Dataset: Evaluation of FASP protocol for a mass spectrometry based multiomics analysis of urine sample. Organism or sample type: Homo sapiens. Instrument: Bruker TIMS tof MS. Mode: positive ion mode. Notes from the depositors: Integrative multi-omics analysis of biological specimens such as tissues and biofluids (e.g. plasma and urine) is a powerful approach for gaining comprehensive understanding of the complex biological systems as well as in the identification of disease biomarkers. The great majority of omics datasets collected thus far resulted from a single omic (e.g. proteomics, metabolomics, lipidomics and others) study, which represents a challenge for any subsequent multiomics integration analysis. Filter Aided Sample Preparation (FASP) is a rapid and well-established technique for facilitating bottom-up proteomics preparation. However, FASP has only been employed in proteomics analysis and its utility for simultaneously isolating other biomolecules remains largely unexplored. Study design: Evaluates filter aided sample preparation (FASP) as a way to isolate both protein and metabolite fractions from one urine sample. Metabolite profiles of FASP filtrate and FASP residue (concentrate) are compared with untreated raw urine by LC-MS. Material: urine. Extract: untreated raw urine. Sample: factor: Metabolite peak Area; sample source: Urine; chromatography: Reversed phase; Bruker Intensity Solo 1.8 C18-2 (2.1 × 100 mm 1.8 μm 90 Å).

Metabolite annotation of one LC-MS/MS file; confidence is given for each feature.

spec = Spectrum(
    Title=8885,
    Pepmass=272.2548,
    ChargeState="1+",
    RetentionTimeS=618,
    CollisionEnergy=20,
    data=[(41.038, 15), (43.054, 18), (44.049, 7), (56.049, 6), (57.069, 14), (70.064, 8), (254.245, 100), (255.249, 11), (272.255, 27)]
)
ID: Tentative composition C16H34NO2+. Confidence 0.53.
Annotated peaks: 272.255 C16H34NO2+ precursor | 254.245 C16H32NO+ | 70.064 C4H8N+ | 57.069 C4H9+ | 56.049 C3H6N+ | 44.049 C2H6N+ | 43.054 C3H7+ | 41.038 C3H5+

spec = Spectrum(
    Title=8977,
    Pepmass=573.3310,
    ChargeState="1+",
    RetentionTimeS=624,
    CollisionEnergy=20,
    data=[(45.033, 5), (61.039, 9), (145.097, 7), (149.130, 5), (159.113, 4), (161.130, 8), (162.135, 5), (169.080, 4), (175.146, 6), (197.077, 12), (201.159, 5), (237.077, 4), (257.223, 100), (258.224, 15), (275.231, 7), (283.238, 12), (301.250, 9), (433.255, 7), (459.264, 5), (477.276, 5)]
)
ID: No annotation.

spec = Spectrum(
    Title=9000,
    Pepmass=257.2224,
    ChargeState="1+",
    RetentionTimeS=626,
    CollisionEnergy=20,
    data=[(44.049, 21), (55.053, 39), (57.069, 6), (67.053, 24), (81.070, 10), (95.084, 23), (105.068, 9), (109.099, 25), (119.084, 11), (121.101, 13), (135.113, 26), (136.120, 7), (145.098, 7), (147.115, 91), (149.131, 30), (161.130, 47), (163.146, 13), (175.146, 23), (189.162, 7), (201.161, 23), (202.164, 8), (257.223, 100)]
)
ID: Composition C19H29+; not identified further. Confidence 1.00.
Annotated peaks: 257.223 C19H29+ precursor | 201.161 C15H21+ | 189.162 C14H21+ | 175.146 C13H19+ | 163.146 C12H19+ | 161.130 C12H17+ | 149.131 C11H17+ | 147.115 C11H15+ | 121.101 C9H13+ | 119.084 C9H11+ | 109.099 C8H13+ | 105.068 C8H9+ | 95.084 C7H11+ | 81.070 C6H9+ | 67.053 C5H7+ | 57.069 C4H9+ | 55.053 C4H7+
Structure candidates, most likely first: Androstane-3,17-diol, CC12CCC3C(CCC4CC(O)CCC43C)C1CCC2O as [M+H-2H2O]+ 16% | CC12CCCC1C1CC=C3CC(O)CCC3(C)C1CC2 as [M+H-H2O]+ 9% | CC12CCCC=C1CCC1C2CCC2(C)C(O)CCC12 as [M+H-H2O]+ 9% | not listed 66%

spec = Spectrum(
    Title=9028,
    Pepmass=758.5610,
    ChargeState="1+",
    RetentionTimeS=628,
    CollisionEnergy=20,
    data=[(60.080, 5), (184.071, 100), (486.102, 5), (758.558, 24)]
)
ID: Lipid: PC 34:2 (C42H80NO8P, [M+H]+).
Annotated peaks: 758.558 C42H81NO8P+ precursor | 184.071 C5H15NO4P+ | 60.080 C3H10N+

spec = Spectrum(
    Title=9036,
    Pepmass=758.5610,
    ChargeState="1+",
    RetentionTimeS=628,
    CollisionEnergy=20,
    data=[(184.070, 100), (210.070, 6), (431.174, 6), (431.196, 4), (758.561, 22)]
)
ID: [M+H]+ of PC 34:2, C42H80NO8P (rule-based lipid annotation).
Annotated peaks: 758.561 C42H81NO8P+ precursor | 184.070 C5H15NO4P+

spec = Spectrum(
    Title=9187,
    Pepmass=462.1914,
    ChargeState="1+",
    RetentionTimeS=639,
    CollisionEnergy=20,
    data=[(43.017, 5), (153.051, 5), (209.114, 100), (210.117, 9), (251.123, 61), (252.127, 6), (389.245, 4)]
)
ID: Ion C20H32NO11+, likely [M+NH4]+ of C20H28O11; structure open. Confidence 0.95.
Annotated peaks: 209.114 C12H17O3+ | 43.017 C2H3O+

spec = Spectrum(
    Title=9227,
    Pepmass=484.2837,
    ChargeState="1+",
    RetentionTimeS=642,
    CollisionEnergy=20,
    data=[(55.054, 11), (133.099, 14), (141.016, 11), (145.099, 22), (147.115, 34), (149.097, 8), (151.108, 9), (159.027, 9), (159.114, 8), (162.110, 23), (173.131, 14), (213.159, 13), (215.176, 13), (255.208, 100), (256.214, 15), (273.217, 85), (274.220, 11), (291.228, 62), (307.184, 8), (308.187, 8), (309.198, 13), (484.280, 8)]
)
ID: Composition C25H42NO8+; not identified further. Likely class: Steroids and steroid derivatives. Confidence 1.00.
Annotated peaks: 308.187 C17H26NO4+ | 291.228 C19H31O2+ | 273.217 C19H29O+ | 255.208 C19H27+ | 215.176 C16H23+ | 173.131 C13H17+ | 162.110 C7H16NO3+ | 159.114 C12H15+ | 159.027 C6H7O5+ | 149.097 C10H13O+ | 147.115 C11H15+ | 145.099 C11H13+ | 141.016 C6H5O4+ | 133.099 C10H13+ | 55.054 C4H7+

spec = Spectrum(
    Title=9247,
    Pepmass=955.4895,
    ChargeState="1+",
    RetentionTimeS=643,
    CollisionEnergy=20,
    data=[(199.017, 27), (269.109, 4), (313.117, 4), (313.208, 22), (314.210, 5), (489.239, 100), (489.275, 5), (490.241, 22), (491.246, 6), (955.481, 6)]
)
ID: Composition C50H76NaO16+; not identified further. Likely class: Steroids and steroid derivatives. Confidence 0.98.

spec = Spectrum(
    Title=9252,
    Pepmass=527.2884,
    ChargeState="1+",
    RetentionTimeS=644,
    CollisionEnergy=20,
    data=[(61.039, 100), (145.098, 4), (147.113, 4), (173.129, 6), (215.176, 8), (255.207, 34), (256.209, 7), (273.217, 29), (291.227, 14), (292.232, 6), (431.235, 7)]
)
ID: No confident match or formula.

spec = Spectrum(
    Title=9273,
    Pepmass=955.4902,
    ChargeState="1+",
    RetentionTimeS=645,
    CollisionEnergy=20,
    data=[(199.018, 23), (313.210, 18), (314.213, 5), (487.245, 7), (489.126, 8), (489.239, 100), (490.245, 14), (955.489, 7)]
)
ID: Composition C50H76NaO16+; not identified further. Likely class: Steroids and steroid derivatives. Confidence 0.98.
Annotated peaks: 955.489 C50H76NaO16+ precursor | 313.210 C19H30NaO2+

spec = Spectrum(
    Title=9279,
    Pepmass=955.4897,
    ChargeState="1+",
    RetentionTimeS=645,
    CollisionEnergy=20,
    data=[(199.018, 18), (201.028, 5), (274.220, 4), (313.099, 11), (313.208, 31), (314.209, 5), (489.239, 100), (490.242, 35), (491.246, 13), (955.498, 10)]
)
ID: Composition C50H76NaO16+; not identified further. Likely class: Steroids and steroid derivatives. Confidence 0.98.

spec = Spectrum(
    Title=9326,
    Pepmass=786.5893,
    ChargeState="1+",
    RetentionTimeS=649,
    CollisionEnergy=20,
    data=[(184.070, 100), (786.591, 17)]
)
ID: Composition C44H85NO8P+; not identified further. Likely class: Glycerophospholipids. Confidence 0.96.
Annotated peaks: 786.591 C44H85NO8P+ precursor | 184.070 C5H15NO4P+

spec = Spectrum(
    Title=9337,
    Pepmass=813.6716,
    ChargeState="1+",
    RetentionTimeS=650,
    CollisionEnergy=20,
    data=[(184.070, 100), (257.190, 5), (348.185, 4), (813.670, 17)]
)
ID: Lipid SM 42:2;O2 (C47H93N2O6P, [M+H]+); chains and positions are not fixed. Confidence 0.92.
Annotated peaks: 813.670 C47H94N2O6P+ precursor | 257.190 C18H25O+ | 184.070 C5H15NO4P+

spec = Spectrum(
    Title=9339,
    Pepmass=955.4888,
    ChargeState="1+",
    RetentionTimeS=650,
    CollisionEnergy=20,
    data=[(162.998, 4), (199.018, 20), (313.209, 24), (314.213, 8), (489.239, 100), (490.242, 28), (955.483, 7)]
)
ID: Composition C50H76NaO16+; not identified further. Likely class: Steroids and steroid derivatives. Confidence 0.98.
Annotated peaks: 313.209 C19H30NaO2+ | 162.998 C6H4NaO4+

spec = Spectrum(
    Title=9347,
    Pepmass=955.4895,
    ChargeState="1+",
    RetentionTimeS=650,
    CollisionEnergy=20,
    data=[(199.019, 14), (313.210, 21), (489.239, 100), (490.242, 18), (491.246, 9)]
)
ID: Composition C50H76NaO16+; not identified further. Likely class: Steroids and steroid derivatives. Confidence 0.98.
Annotated peaks: 313.210 C19H30NaO2+ | 199.019 C6H8NaO6+

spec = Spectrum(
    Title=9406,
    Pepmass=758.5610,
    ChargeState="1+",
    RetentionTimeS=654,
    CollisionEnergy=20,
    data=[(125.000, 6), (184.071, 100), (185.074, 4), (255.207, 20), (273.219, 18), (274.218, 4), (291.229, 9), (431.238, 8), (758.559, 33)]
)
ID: [M+H]+ of PC 34:2, C42H80NO8P (rule-based lipid annotation). Sum composition; the individual chains are not resolved.
Annotated peaks: 758.559 C42H81NO8P+ precursor | 291.229 C19H31O2+ | 274.218 C18H28NO+ | 273.219 C19H29O+ | 255.207 C19H27+ | 184.071 C5H15NO4P+ | 125.000 C2H6O4P+

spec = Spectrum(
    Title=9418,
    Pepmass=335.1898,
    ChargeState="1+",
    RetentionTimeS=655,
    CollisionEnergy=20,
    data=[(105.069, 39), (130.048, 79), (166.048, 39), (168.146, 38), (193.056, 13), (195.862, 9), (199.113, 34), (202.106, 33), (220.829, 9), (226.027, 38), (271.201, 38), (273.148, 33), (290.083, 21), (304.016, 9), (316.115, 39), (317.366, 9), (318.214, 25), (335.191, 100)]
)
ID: Composition C16H28N2NaO4+; not identified further. Likely class: Carboxylic acids and derivatives. Another ion of the same compound would help confirm this. Confidence 0.90.
Annotated peaks: 335.191 C16H28N2NaO4+ precursor | 273.148 C15H22NaO3+ | 271.201 C14H27N2O3+ | 199.113 C14H15O+ | 193.056 C7H10N2NaO3+

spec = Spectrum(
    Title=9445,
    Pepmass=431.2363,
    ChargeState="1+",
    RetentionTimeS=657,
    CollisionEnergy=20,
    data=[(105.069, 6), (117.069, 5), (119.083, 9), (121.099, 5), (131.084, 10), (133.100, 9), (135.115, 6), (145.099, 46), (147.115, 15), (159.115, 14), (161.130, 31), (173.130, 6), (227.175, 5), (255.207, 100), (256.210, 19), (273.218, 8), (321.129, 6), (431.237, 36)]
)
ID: Composition C25H35O6+; not identified further. Likely class: Steroids and steroid derivatives. Confidence 0.98.
Annotated peaks: 431.237 C25H35O6+ precursor | 321.129 C17H21O6+ | 273.218 C19H29O+ | 255.207 C19H27+ | 173.130 C13H17+ | 161.130 C12H17+ | 159.115 C12H15+ | 147.115 C11H15+ | 145.099 C11H13+ | 135.115 C10H15+ | 133.100 C10H13+ | 131.084 C10H11+ | 121.099 C9H13+ | 119.083 C9H11+ | 117.069 C9H9+ | 105.069 C8H9+
Structure candidates for C25H38O8 [M+H-2H2O]+, most likely first: Androsterone glucuronide, CC12CCC3C(CCC4CC(OC5OC(C(=O)O)C(O)C(O)C5O)CCC43C)C1CCC2=O 30% | not listed 70%

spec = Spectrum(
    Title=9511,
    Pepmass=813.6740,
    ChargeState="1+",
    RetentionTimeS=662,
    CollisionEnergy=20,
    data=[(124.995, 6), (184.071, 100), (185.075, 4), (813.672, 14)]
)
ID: Lipid SM 42:2;O2 (C47H93N2O6P, [M+H]+); chains and positions are not fixed. Confidence 0.93.
Annotated peaks: 813.672 C47H94N2O6P+ precursor | 184.071 C5H15NO4P+

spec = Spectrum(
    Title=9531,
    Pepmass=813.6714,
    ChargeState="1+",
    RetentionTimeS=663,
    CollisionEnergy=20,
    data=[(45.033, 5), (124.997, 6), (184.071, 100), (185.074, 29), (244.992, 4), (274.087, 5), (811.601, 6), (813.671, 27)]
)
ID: Lipid SM 42:2;O2 (C47H93N2O6P, [M+H]+); chains and positions are not fixed. Confidence 0.91.
Annotated peaks: 813.671 C47H94N2O6P+ precursor | 184.071 C5H15NO4P+ | 124.997 C4HN2O3+ | 45.033 C2H5O+

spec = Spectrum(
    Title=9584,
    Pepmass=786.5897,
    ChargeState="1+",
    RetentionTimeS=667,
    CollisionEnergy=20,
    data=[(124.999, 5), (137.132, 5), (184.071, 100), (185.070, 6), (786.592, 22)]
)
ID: Composition C44H85NO8P+; not identified further. Likely class: Glycerophospholipids. Confidence 1.00.
Annotated peaks: 786.592 C44H85NO8P+ precursor | 184.071 C5H15NO4P+ | 137.132 C10H17+ | 124.999 C2H6O4P+

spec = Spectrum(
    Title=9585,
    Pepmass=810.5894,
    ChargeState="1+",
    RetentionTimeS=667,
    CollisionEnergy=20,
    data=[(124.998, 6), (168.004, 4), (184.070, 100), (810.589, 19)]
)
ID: Ion C46H85NO8P+, likely [M+H]+ of C46H84NO8P; structure open. Likely class: Glycerophospholipids. Confidence 1.00.
Annotated peaks: 810.589 C46H85NO8P+ precursor | 184.070 C5H15NO4P+ | 168.004 C3H7NO5P+ | 124.998 C2H6O4P+

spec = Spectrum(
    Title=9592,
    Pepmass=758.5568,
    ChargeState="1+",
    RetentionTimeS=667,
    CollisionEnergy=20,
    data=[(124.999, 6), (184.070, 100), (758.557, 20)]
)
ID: Composition C42H81NO8P+; not identified further. Likely class: Glycerophospholipids. Confidence 1.00.
Annotated peaks: 758.557 C42H81NO8P+ precursor | 124.999 C2H6O4P+

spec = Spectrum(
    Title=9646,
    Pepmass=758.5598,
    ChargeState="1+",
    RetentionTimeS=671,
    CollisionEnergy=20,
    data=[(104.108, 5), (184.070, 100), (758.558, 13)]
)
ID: Lipid PC 34:2 (C42H80NO8P, [M+H]+); chains and positions are not fixed. Confidence 0.97.
Annotated peaks: 758.558 C42H81NO8P+ precursor | 184.070 C5H15NO4P+ | 104.108 C5H14NO+

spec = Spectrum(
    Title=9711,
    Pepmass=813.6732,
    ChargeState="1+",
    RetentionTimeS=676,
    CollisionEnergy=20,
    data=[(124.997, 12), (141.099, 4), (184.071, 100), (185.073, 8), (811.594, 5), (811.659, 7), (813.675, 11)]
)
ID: Lipid SM 42:2;O2 (C47H93N2O6P, [M+H]+); chains and positions are not fixed. Confidence 0.92.
Annotated peaks: 813.675 C47H94N2O6P+ precursor | 184.071 C5H15NO4P+
